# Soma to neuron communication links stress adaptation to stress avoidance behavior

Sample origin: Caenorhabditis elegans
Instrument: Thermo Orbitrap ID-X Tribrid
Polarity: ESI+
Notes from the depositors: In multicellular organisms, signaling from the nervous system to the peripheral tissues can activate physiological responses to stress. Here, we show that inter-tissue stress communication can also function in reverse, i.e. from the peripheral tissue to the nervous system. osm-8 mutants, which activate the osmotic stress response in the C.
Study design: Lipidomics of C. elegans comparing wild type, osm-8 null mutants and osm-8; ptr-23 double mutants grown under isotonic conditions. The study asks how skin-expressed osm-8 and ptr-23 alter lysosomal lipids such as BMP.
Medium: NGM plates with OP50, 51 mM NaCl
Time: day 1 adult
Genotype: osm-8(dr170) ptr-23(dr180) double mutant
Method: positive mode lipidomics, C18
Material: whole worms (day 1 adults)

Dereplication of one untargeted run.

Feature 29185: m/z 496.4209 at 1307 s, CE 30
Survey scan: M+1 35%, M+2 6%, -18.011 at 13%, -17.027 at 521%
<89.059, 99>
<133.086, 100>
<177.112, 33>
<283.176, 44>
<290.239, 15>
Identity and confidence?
C26H58NO7+; most likely C26H54O7 as [M+NH4]+. No structure assigned. Likely class: Organooxygen compounds.
Candidates for C26H54O7 [M+NH4]+, with the chance of each: 3,6,9,12,15,18-Hexaoxadotriacontan-1-ol, CCCCCCCCCCCCCCOCCOCCOCCOCCOCCOCCO 0.30 | CCCCCCCCCCCCC(C)OCCOCCOCCOCCOCCOCCO (in silico) 0.07 | none of these 0.63

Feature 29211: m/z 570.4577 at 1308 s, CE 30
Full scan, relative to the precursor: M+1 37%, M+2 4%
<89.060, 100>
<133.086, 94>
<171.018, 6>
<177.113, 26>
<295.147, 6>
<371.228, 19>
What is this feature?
C29H64NO9+; most likely C29H60O9 as [M+NH4]+. No structure assigned. Likely class: Organooxygen compounds.
Candidates for C29H60O9 [M+NH4]+, with the chance of each: CCCCCCCCCCCC(C)OCCOCCOCCOCCOCCOCCOCCOCCO 0.26 | CCCCCCCCCCCCCOCCOCCOCCOCCOCCOCCOCCOCCO 0.14 | CCCCCCCCCCC(CC)OCCOCCOCCOCCOCCOCCOCCOCCO (in silico) 0.04 | CCCCCCC(CCCCCC)OCCOCCOCCOCCOCCOCCOCCOCCO (in silico) 0.03 | none of these 0.53
Annotated peaks: 89.060 = C4H9O2+ | 133.086 = C6H13O3+ | 177.113 = C8H17O4+ | 371.228 = C16H35O9+ (loss of C13H29N)

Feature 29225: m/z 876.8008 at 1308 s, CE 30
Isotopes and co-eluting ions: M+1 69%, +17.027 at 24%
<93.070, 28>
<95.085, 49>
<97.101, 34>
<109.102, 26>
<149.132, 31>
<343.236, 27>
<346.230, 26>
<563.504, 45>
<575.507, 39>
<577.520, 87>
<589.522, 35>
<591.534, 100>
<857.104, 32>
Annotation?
The ion is C55H106NO6+. Likely class: Glycerolipids.
Annotated peaks: 93.070 = C7H9+ | 95.085 = C7H11+ | 97.101 = C7H13+ | 109.102 = C8H13+ | 149.132 = C11H17+ | 563.504 = C36H67O4+ | 591.534 = C38H71O4+

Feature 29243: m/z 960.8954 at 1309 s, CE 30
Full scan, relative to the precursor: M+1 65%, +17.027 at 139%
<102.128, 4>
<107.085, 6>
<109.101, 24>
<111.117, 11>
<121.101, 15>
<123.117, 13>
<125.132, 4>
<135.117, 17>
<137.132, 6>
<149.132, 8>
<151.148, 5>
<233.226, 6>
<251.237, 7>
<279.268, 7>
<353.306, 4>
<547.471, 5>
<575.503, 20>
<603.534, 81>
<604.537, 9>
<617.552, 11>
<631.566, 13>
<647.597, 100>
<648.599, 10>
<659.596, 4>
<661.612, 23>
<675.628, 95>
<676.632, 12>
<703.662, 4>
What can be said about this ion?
Level 3: TG 58:2 | C61H114O6 | [M+NH4]+. Sum composition; the individual chains are not resolved.
Annotated peaks: 107.085 = C8H11+ | 109.101 = C8H13+ | 111.117 = C8H15+ | 121.101 = C9H13+ | 123.117 = C9H15+ | 135.117 = C10H15+ | 137.132 = C10H17+ | 149.132 = C11H17+ | 151.148 = C11H19+ | 233.226 = C17H29+ | 251.237 = C17H31O+ | 279.268 = C19H35O+ | 547.471 = C35H63O4+ | 575.503 = C37H67O4+ | 603.534 = C39H71O4+ | 631.566 = C41H75O4+ | 647.597 = C42H79O4+ | 659.596 = C43H79O4+ | 661.612 = C43H81O4+ | 675.628 = C44H83O4+

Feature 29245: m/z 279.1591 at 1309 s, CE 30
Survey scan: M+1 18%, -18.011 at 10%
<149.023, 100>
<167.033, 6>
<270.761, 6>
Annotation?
The ion is C16H23O4+. Likely class: Benzene and substituted derivatives.
Candidates for C16H22O4 [M+H]+, with the chance of each: Diisobutyl phthalate, CC(C)COC(=O)c1ccccc1C(=O)OCC(C)C 0.26 | Octyl hydrogen phthalate, CCCCCCCCOC(=O)c1ccccc1C(=O)O 0.08 | Dibutyl phthalate, CCCCOC(=O)c1ccccc1C(=O)OCCCC 0.06 | none of these 0.60
Annotated peaks: 149.023 = C8H5O3+ (loss of C8H18O) | 167.033 = C8H7O4+ (loss of C8H16)

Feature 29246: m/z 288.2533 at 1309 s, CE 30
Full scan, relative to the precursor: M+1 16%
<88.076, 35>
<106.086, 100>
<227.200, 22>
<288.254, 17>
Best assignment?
[M+H]+ of C16H33NO3: Lauryl diethanolamide, CCCCCCCCCCCC(=O)N(CCO)CCO, or an isomer much like it. Likely class: Fatty Acyls.
Candidates for C16H33NO3 [M+H]+, with the chance of each: Lauryl diethanolamide, CCCCCCCCCCCC(=O)N(CCO)CCO 0.16 | none of these 0.84
Annotated peaks: 88.076 = C4H10NO+ | 106.086 = C4H12NO2+ (loss of C12H22O) | 227.200 = C14H27O2+ (loss of C2H7NO) | 288.254 = C16H34NO3+ (precursor)

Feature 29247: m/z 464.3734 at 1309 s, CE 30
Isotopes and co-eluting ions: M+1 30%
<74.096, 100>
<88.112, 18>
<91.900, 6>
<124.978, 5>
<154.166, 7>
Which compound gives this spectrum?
The ion is C28H50NO4+.
Annotated peaks: 74.096 = C4H12N+ | 88.112 = C5H14N+

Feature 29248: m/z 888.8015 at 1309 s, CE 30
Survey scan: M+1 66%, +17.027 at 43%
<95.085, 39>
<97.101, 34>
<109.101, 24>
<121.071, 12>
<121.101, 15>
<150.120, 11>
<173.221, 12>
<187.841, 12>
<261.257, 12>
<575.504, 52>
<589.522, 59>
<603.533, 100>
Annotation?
[M+NH4]+ of TG 53:3, C56H102O6 (rule-based lipid annotation).
Annotated peaks: 95.085 = C7H11+ | 97.101 = C7H13+ | 109.101 = C8H13+ | 121.101 = C9H13+ | 261.257 = C19H33+ | 575.504 = C37H67O4+ | 603.533 = C39H71O4+
